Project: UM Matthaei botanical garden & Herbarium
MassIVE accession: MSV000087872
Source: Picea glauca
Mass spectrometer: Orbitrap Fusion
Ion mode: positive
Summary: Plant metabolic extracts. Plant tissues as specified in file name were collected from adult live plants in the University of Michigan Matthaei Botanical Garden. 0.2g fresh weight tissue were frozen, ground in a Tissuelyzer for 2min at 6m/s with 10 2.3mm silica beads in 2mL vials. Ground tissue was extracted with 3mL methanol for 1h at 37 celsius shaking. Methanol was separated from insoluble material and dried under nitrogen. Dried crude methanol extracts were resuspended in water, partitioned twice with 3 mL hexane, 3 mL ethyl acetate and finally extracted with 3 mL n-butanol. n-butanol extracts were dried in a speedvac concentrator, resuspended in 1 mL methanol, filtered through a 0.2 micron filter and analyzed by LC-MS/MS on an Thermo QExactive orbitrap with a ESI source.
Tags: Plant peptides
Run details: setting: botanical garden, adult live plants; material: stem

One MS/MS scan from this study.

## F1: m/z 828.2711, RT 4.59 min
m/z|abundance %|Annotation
487.1393|69|C28H23O8+
377.1019|11|C22H17O6+
363.0853|9|C21H15O6+
259.0601|3|
255.0652|4|C15H11O4+
245.0812|7|C14H13O4+
244.0727|6|
243.0654|100|C14H11O4+
231.0648|5|C13H11O4+
227.0713|2|
225.0547|32|C14H9O3+
215.0702|12|C13H11O3+
197.0592|5|C13H9O2+
145.0496|4|
127.0392|3|
123.0444|3|
97.0289|2|
85.0291|7|C4H5O2+

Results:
F1 (828.2711): C40H46NO18+; most likely C40H42O18 as [M+NH4]+. No structure assigned.
